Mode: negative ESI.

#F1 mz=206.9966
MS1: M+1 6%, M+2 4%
**intense (over 25%)** 80.9643 [HO3S- (loss of C6H6O3)]; 206.9966 [C6H7O6S- (precursor)]
**moderate (5 to 25%)** 79.9565
-> Likely formula C6H8O6S ([M-H]-, ion C6H7O6S-). Observed at 0.9 min. Collision energy 57.
Possible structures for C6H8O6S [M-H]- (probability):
- hydroxy-[5-(hydroxymethyl)furan-2-yl]methanesulfonic acid, O=S(=O)(O)C(O)c1ccc(CO)o1 0.31
- 2-(2,5-dioxooxolan-3-yl)ethanesulfonic acid, O=C1CC(CCS(=O)(=O)O)C(=O)O1 0.05
- (4-methyl-2,5-dioxooxolan-3-yl)methanesulfonic acid, CC1C(=O)OC(=O)C1CS(=O)(=O)O 0.05
- 4.5-Dimethyl-3-hydroxy-2,5-dihydrofuran-2-one sulfate, CC1=C(OS(=O)(=O)O)C(=O)OC1C 0.03
- not listed 0.56

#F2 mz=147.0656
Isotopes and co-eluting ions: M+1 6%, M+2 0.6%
**intense (over 25%)** 71.0493 [C4H7O- (loss of C2H4O3)]; 85.0286 [C4H5O2- (loss of C2H6O2)]; 101.0236 [C4H5O3- (loss of C2H6O)]; 147.0655 [C6H11O4- (precursor)]
**moderate (5 to 25%)** 57.0335 [C3H5O- (loss of C3H6O3)]; 73.0286 [C3H5O2- (loss of C3H6O2)]; 103.0393 [C4H7O3- (loss of C2H4O)]
**faint (up to 5%)** 101.0591 [C5H9O2- (loss of CH2O2)]; 110.1418
-> Ion formula C6H11O4-; adduct and structure open. Observed at 0.9 min. Collision energy 57.

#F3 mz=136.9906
**intense (over 25%)** 79.9565; 136.9906 [C3H5O4S- (precursor)]
**moderate (5 to 25%)** 64.9694 [HO2S- (loss of C3H4O2)]
**faint (up to 5%)** 73.0284 [C3H5O2- (loss of O2S)]
-> Likely formula C3H6O4S ([M-H]-, ion C3H5O4S-). Observed at 0.9 min. Collision energy 57.
Possible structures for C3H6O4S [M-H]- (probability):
- 2-oxopropane-1-sulfonic acid, CC(=O)CS(=O)(=O)O 0.12
- oxiran-2-ylmethanesulfonic acid, O=S(=O)(O)CC1CO1 0.04
- not listed 0.84

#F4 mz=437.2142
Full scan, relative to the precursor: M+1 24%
**intense (over 25%)** 88.0394 [C3H6NO2-]; 92.0500 [C6H6N-]; 102.0488; 146.0814 [C6H12NO3-]; 218.1028 [C9H16NO5-]
-> Ion formula C18H33N2O10-; adduct and structure open. Likely class: Organooxygen compounds. This ion alone may not settle the call. Observed at 1.0 min. Collision energy 57.

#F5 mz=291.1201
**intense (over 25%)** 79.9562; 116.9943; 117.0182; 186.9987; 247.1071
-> Not annotated. Observed at 1.0 min. Collision energy 57.

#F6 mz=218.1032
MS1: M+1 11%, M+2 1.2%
**intense (over 25%)** 88.0395 [C3H6NO2- (loss of C6H10O3)]; 146.0815 [C6H12NO3- (piece *NC(=O)C(O)C(C)(C)CO)]; 218.1033 [C9H16NO5- (precursor)]
**moderate (5 to 25%)** 71.0128 [C3H3O2- (loss of C6H13NO3)]; 71.0492 [C4H7O- (piece *C(C)(C)CO)]; 99.0443 [C5H7O2- (loss of C4H9NO3)]
-> [M-H]- of pantothenic acid (C9H17NO5); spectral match. CC(C)(CO)C(O)C(=O)NCCC(=O)O. Class: Organic oxygen compounds > Organooxygen compounds. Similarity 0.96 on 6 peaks. Observed at 1.0 min. Collision energy 57.

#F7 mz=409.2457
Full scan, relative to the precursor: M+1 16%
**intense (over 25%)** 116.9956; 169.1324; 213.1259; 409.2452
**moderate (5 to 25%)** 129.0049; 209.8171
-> Not annotated. Observed at 1.0 min. Collision energy 57.

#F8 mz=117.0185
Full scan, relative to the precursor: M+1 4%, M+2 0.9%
**intense (over 25%)** 73.0286 [C3H5O2- (loss of CO2)]
**moderate (5 to 25%)** 99.0078 [C4H3O3- (loss of H2O)]; 117.0186 [C4H5O4- (precursor)]
-> Likely formula C4H6O4 ([M-H]-, ion C4H5O4-). Observed at 1.0 min. Collision energy 57.
Possible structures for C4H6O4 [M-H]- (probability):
- Succinic acid, O=C(O)CCC(=O)O 0.41
- 3-hydroxy-3-(1-hydroxyethyl)oxiran-2-one, CC(O)C1(O)OC1=O 0.06
- Methylmalonic acid, CC(C(=O)O)C(=O)O 0.04
- not listed 0.49

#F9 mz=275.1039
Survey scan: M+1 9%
**intense (over 25%)** 124.0267; 275.1035 [C14H15N2O4- (precursor)]
**moderate (5 to 25%)** 71.0127 [C3H3O2-]; 111.0200 [C4H3N2O2- (loss of C10H12O2)]; 203.0821 [C11H11N2O2- (loss of C3H4O2)]; 215.0814 [C12H11N2O2- (loss of C2H4O2)]; 231.1136 [C13H15N2O2- (loss of CO2)]; 257.0917 [C14H13N2O3- (loss of H2O)]
**faint (up to 5%)** 173.0659; 260.8344
-> Ion formula C14H15N2O4-; adduct and structure open. Observed at 1.0 min. Collision energy 57.

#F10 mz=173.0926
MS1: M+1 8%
**intense (over 25%)** 130.0866 [C6H12NO2- (loss of HNCO)]
-> Likely formula C7H14N2O3 ([M-H]-, ion C7H13N2O3-). Likely class: Carboxylic acids and derivatives. Observed at 1.0 min. Collision energy 57.
Possible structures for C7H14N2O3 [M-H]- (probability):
- CC(C)CC(NC(N)=O)C(=O)O 0.19
- 2-(carbamoylamino)-3-methylpentanoic acid, CCC(C)C(NC(N)=O)C(=O)O 0.15
- not listed 0.66

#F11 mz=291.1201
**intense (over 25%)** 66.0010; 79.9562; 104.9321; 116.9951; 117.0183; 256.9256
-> Unknown. Observed at 1.1 min. Collision energy 57.

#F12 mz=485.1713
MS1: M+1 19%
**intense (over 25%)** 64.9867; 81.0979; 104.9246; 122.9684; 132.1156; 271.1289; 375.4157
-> Unassigned. Observed at 1.1 min. Collision energy 57.

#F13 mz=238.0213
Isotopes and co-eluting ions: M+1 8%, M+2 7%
**intense (over 25%)** 63.9437; 78.9673 [CH3S2- (loss of C6H9NO4)]
**moderate (5 to 25%)** 114.0552 [C5H8NO2- (loss of C2H4O2S2)]; 146.0274 [C5H8NO2S- (loss of C2H4O2S)]
-> Likely formula C7H13NO4S2 ([M-H]-, ion C7H12NO4S2-). Likely class: Carboxylic acids and derivatives. Observed at 1.1 min. Collision energy 57.
Possible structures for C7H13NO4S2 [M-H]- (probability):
- CSSCC(NC(=O)C(C)O)C(=O)O (in silico) 0.08
- CSSCC(NC(C)C(=O)O)C(=O)O (in silico) 0.07
- not listed 0.85

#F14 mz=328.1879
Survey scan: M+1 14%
**intense (over 25%)** 116.0709 [C5H10NO2-]; 129.1026 [C6H13N2O- (loss of C9H13NO4)]; 328.1884 [C15H26N3O5- (precursor)]
**faint (up to 5%)** 134.9874; 155.0814 [C7H11N2O2- (loss of C8H15NO3)]; 199.0352 [C7H7N2O5- (loss of C8H19N)]; 227.1760 [C12H23N2O2- (loss of C3H3NO3)]; 254.1868 [C13H24N3O2- (loss of C2H2O3)]; 260.7836; 263.2058; 317.8853
-> Ion formula C15H26N3O5-; adduct and structure open. Observed at 1.1 min. Collision energy 57.

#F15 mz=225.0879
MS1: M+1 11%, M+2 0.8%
**intense (over 25%)** 165.0663 [C8H9N2O2- (loss of C2H4O2)]; 181.0977 [C9H13N2O2- (loss of CO2)]; 225.0878 [C10H13N2O4- (precursor)]
**moderate (5 to 25%)** 59.0129 [C2H3O2- (loss of C8H10N2O2)]; 71.0130 [C3H3O2- (loss of C7H10N2O2)]; 112.0396 [C5H6NO2- (loss of C5H7NO2)]; 113.0713 [C5H9N2O- (loss of C5H4O3)]; 125.0349 [C5H5N2O2- (loss of C5H8O2)]; 153.0664 [C7H9N2O2- (loss of C3H4O2)]; 167.0454 [C7H7N2O3- (loss of C3H6O)]; 179.0824 [C9H11N2O2- (loss of CH2O2)]
**faint (up to 5%)** 67.0178 [C4H3O- (loss of C6H10N2O3)]; 97.0397 [C4H5N2O- (loss of C6H8O3)]; 207.0771 [C10H11N2O3- (loss of H2O)]
-> Ion formula C10H13N2O4-; adduct and structure open. Likely class: Carboxylic acids and derivatives. Observed at 1.1 min. Collision energy 57.

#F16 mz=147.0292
**intense (over 25%)** 71.0493; 85.0286 [C4H5O2- (loss of CH2O3)]; 101.0234 [C4H5O3- (loss of CH2O2)]; 103.0394 [C4H7O3- (loss of CO2)]
**moderate (5 to 25%)** 57.0334 [C3H5O- (loss of C2H2O4)]; 59.0128 [C2H3O2- (loss of C3H4O3)]; 73.0284 [C3H5O2- (loss of C2H2O3)]; 87.9243; 89.9108; 101.0600; 102.9480; 104.9297
-> Ion formula C5H7O5-; adduct and structure open. Observed at 1.1 min. Collision energy 57.

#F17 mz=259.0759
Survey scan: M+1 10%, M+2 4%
**intense (over 25%)** 259.0760 [C10H15N2O4S- (precursor)]
**moderate (5 to 25%)** 71.0129 [C3H3O2- (loss of C7H12N2O2S)]; 139.0504 [C6H7N2O2- (loss of C4H8O2S)]; 151.0507 [C7H7N2O2- (loss of C3H8O2S)]; 167.0820 [C8H11N2O2- (loss of C2H4O2S)]; 199.0546 [C8H11N2O2S- (loss of C2H4O2)]; 215.0853 [C9H15N2O2S- (loss of CO2)]
**faint (up to 5%)** 59.0128 [C2H3O2-]; 110.0237 [C5H4NO2- (loss of C5H11NO2S)]; 111.0191 [C4H3N2O2- (loss of C6H12O2S)]; 172.0798 [C8H14NOS- (loss of C2HNO3)]; 187.0541 [C7H11N2O2S- (loss of C3H4O2)]; 211.0717 [C9H11N2O4- (loss of CH4S)]; 241.0646 [C10H13N2O3S- (loss of H2O)]
-> Ion formula C10H15N2O4S-; adduct and structure open. Likely class: Carboximidic acids and derivatives. Observed at 1.1 min. Collision energy 57.

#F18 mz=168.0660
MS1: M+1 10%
**intense (over 25%)** 108.0442 [C6H6NO- (loss of C2H4O2)]; 122.0601 [C7H8NO- (loss of CH2O2)]; 150.0553 [C8H8NO2- (loss of H2O)]; 166.0506; 168.0661 [C8H10NO3- (precursor)]
**moderate (5 to 25%)** 103.9936; 121.0523; 138.0554 [C7H8NO2- (loss of CH2O)]; 160.0694
-> [M-H]- of pyridoxine (C8H11NO3); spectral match. Cc1ncc(CO)c(CO)c1O. Belongs to Organoheterocyclic compounds > Pyridines and derivatives. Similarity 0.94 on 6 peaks. Observed at 1.1 min. Collision energy 57.

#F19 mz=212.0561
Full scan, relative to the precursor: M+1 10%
**intense (over 25%)** 108.0445 [C6H6NO- (loss of C3H4O4)]; 152.0347 [C7H6NO3- (loss of C2H4O2)]; 212.0556 [C9H10NO5- (precursor)]
**moderate (5 to 25%)** 63.9613; 64.9691; 79.9526; 107.0369; 168.0473; 182.0458 [C8H8NO4- (loss of CH2O)]
-> Ion formula C9H10NO5-; adduct and structure open. Observed at 1.1 min. Collision energy 57.

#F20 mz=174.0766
**intense (over 25%)** 58.0289 [C2H4NO- (loss of C5H8O3)]; 128.0710 [C6H10NO2- (loss of CH2O2)]; 156.0661 [C7H10NO3- (loss of H2O)]; 174.0765 [C7H12NO4- (precursor)]
**moderate (5 to 25%)** 59.0128 [C2H3O2- (loss of C5H9NO2)]; 80.9642; 84.0446 [C4H6NO- (loss of C3H6O3)]; 102.0551 [C4H8NO2- (loss of C3H4O2)]; 130.0873 [C6H12NO2- (loss of CO2)]; 131.0898
-> Ion formula C7H12NO4-; adduct and structure open. Observed at 1.1 min. Collision energy 57.

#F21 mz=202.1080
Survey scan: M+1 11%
**intense (over 25%)** 100.0756 [C5H10NO- (loss of C4H6O3)]; 118.0500 [C4H8NO3- (loss of C5H8O)]; 202.1080 [C9H16NO4- (precursor)]
**moderate (5 to 25%)** 58.0288 [C2H4NO- (loss of C7H12O3)]; 99.9249; 166.7970
-> Likely formula C9H17NO4 ([M-H]-, ion C9H16NO4-). Observed at 1.2 min. Collision energy 57.
Possible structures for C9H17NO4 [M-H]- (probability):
- 2-hydroxy-4-(3-methylbutanoylamino)butanoic acid, CC(C)CC(=O)NCCC(O)C(=O)O 0.10
- 2-hydroxy-4-(pentanoylamino)butanoic acid, CCCCC(=O)NCCC(O)C(=O)O 0.06
- 4-hydroxy-2-(pentanoylamino)butanoic acid, CCCCC(=O)NC(CCO)C(=O)O (in silico) 0.04
- not listed 0.80

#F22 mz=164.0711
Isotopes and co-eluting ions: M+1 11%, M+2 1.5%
**intense (over 25%)** 72.0082 [C2H2NO2- (loss of C7H8)]; 147.0445 [C9H7O2- (loss of NH3)]; 164.0713 [C9H10NO2- (precursor)]
**moderate (5 to 25%)** 92.0493 [C6H6N- (loss of C3H4O2)]
-> [M-H]- of C9H11NO2: Phenylalanine, NC(Cc1ccccc1)C(=O)O. Likely class: Carboxylic acids and derivatives. Observed at 1.2 min. Collision energy 57.
Possible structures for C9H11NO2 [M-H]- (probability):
- Phenylalanine, NC(Cc1ccccc1)C(=O)O 0.96
- not listed 0.04

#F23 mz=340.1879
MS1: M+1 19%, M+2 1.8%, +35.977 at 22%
**intense (over 25%)** 340.1878 [C16H26N3O5- (precursor)]
**moderate (5 to 25%)** 116.0709 [C5H10NO2-]; 130.0863 [C6H12NO2-]; 209.0929 [C10H13N2O3- (loss of C6H13NO2)]; 223.1086 [C11H15N2O3- (loss of C5H11NO2)]
**faint (up to 5%)** 127.0504 [C5H7N2O2-]; 164.9880; 185.1660 [C10H21N2O- (loss of C6H5NO4)]; 197.1298 [C10H17N2O2- (loss of C6H9NO3)]; 296.1971 [C15H26N3O3- (loss of CO2)]
-> Ion formula C16H26N3O5-; adduct and structure open. Observed at 1.2 min. Collision energy 57.

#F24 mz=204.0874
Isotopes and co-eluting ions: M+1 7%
**intense (over 25%)** 72.0082 [C2H2NO2- (loss of C6H12O3)]; 118.0403; 160.0508
**moderate (5 to 25%)** 55.0180 [C3H3O- (loss of C5H11NO4)]; 79.9565; 128.0347 [C5H6NO3- (loss of C3H8O2)]; 128.0711 [C6H10NO2- (loss of C2H4O3)]; 204.0871 [C8H14NO5- (precursor)]
**faint (up to 5%)** 85.0287 [C4H5O2- (loss of C4H9NO3)]; 87.0444 [C4H7O2- (loss of C4H7NO3)]; 100.0393 [C4H6NO2- (loss of C4H8O3)]; 112.0395 [C5H6NO2- (loss of C3H8O3)]; 140.0346 [C6H6NO3- (loss of C2H8O2)]
-> Ion formula C8H14NO5-; adduct and structure open. Likely class: Carboxylic acids and derivatives. Observed at 1.3 min. Collision energy 57.
Possible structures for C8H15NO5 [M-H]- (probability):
- COC(=O)C(C)NC(C(=O)O)C(C)O (in silico) 0.10
- CCC(NC(C(=O)O)C(C)O)C(=O)O 0.09
- not listed 0.81

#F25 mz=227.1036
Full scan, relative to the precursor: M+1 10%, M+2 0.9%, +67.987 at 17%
**intense (over 25%)** 183.1134 [C9H15N2O2- (loss of CO2)]; 227.1037 [C10H15N2O4- (precursor)]
**moderate (5 to 25%)** 97.0398 [C4H5N2O- (loss of C6H10O3)]; 98.0238 [C4H4NO2- (loss of C6H11NO2)]; 126.0427
-> Ion formula C10H15N2O4-; adduct and structure open. Likely class: Carboxylic acids and derivatives. May be an in-source fragment. Observed at 1.3 min. Collision energy 57.

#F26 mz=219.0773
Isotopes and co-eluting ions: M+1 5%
**intense (over 25%)** 99.0189 [C3H3N2O2- (loss of C8H8O)]; 113.0348 [C4H5N2O2- (loss of C7H6O)]; 119.0498 [C8H7O- (loss of C3H4N2O2)]; 219.0773 [C11H11N2O3- (precursor)]
**moderate (5 to 25%)** 56.0523; 83.0241 [C3H3N2O- (loss of C8H8O2)]; 84.0080 [C3H2NO2- (loss of C8H9NO)]; 110.0111; 111.0191 [C4H3N2O2- (loss of C7H8O)]; 112.0274; 145.9797
-> Ion formula C11H11N2O3-; adduct and structure open. Likely class: Carboxylic acids and derivatives. May be an in-source fragment. Observed at 1.3 min. Collision energy 57.

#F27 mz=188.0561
**intense (over 25%)** 86.0602 [C4H8NO- (loss of C3H2O4)]; 170.0820
**moderate (5 to 25%)** 72.0445 [C3H6NO- (loss of C4H4O4)]; 99.9248; 100.0395 [C4H6NO2- (loss of C3H4O3)]; 112.0760; 115.9199; 116.0710 [C5H10NO2- (loss of C2O3)]; 118.0500 [C4H8NO3- (loss of C3H2O2)]; 126.0555 [C6H8NO2- (loss of CH2O3)]; 144.0663 [C6H10NO3- (loss of CO2)]; 144.1022
**faint (up to 5%)** 74.0240 [C2H4NO2- (loss of C5H6O3)]; 87.0084 [C3H3O3- (loss of C4H7NO2)]
-> Ion formula C7H10NO5-; adduct and structure open. Likely class: Carboxylic acids and derivatives. Observed at 1.3 min. Collision energy 57.

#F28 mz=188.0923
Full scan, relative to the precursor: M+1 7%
**intense (over 25%)** 86.0603 [C4H8NO- (loss of C4H6O3)]; 118.0500 [C4H8NO3- (loss of C4H6O)]; 170.0814 [C8H12NO3- (loss of H2O)]; 188.0924 [C8H14NO4- (precursor)]
**moderate (5 to 25%)** 99.9253; 100.0393 [C4H6NO2- (loss of C4H8O2)]; 112.0763 [C6H10NO- (loss of C2H4O3)]; 115.9198; 126.0556 [C6H8NO2- (loss of C2H6O2)]; 144.1026 [C7H14NO2- (loss of CO2)]
**faint (up to 5%)** 74.0240 [C2H4NO2- (loss of C6H10O2)]
-> Likely formula C8H15NO4 ([M-H]-, ion C8H14NO4-). Observed at 1.4 min. Collision energy 57.
Possible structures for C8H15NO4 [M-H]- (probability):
- 2 -(Butylamido)-4-hydroxybutanoic acid, CCCC(=O)NC(CCO)C(=O)O 0.20
- 4-hydroxy-2-(2-methylpropanoylamino)butanoic acid, CC(C)C(=O)NC(CCO)C(=O)O (in silico) 0.03
- not listed 0.77

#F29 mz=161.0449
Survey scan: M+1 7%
**intense (over 25%)** 87.0079 [C3H3O3- (loss of C3H6O2)]
**moderate (5 to 25%)** 99.0442 [C5H7O2- (loss of CH2O3)]; 161.0445 [C6H9O5- (precursor)]
-> Ion formula C6H9O5-; adduct and structure open. Observed at 1.4 min. Collision energy 57.

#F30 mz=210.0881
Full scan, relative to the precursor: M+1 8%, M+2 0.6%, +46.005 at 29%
**intense (over 25%)** 151.0506 [C7H7N2O2- (loss of C2H5NO)]; 210.0882 [C9H12N3O3- (precursor)]
**moderate (5 to 25%)** 58.0289 [C2H4NO- (loss of C7H8N2O2)]; 96.0083 [C4H2NO2- (loss of C5H10N2O)]; 98.0239 [C4H4NO2- (loss of C5H8N2O)]; 113.0712 [C5H9N2O- (loss of C4H3NO2)]; 149.0717 [C8H9N2O- (loss of CH3NO2)]; 165.0668 [C8H9N2O2- (loss of CH3NO)]; 167.0820 [C8H11N2O2- (loss of HNCO)]; 192.0774 [C9H10N3O2- (loss of H2O)]
**faint (up to 5%)** 80.9642; 95.0243 [C4H3N2O- (loss of C5H9NO2)]; 111.0193 [C4H3N2O2- (loss of C5H9NO)]; 150.0555 [C8H8NO2- (loss of CH4N2O)]
-> Ion formula C9H12N3O3-; adduct and structure open. Likely class: Carboxylic acids and derivatives. Observed at 1.4 min. Collision energy 57.

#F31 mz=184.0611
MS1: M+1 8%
**intense (over 25%)** 96.0444 [C5H6NO- (loss of C3H4O3)]; 140.0710 [C7H10NO2- (loss of CO2)]; 184.0607 [C8H10NO4- (precursor)]
**moderate (5 to 25%)** 70.0290 [C3H4NO- (loss of C5H6O3)]; 83.0492 [C5H7O- (loss of C3H3NO3)]; 84.0444 [C4H6NO- (loss of C4H4O3)]; 98.0603 [C5H8NO- (loss of C3H2O3)]; 150.0557; 166.0499 [C8H8NO3- (loss of H2O)]
**faint (up to 5%)** 119.9730; 125.0475
-> Likely formula C8H11NO4 ([M-H]-, ion C8H10NO4-). Observed at 1.5 min. Collision energy 57.

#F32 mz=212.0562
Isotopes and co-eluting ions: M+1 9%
**intense (over 25%)** 108.0447 [C6H6NO- (loss of C3H4O4)]; 152.0346 [C7H6NO3- (loss of C2H4O2)]
**moderate (5 to 25%)** 107.0370; 150.0553 [C8H8NO2- (loss of CH2O3)]; 212.0560 [C9H10NO5- (precursor)]
**faint (up to 5%)** 96.0445 [C5H6NO- (loss of C4H4O4)]
-> Ion formula C9H10NO5-; adduct and structure open. Observed at 1.5 min. Collision energy 57.

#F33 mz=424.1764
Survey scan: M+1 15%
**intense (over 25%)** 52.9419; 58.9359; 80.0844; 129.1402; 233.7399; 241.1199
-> No annotation. Observed at 1.5 min. Collision energy 57.

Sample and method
Instrument: Thermo Q Exactive HF hybrid Orbitrap
Study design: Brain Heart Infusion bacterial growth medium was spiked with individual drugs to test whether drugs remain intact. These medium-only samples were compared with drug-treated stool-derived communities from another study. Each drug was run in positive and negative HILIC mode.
Dose: 20 µM
Material: bacterial growth medium
Run type: medium control
Medium: Brain Heart Infusion
Treatment: DextrorphanDtartrate
Study: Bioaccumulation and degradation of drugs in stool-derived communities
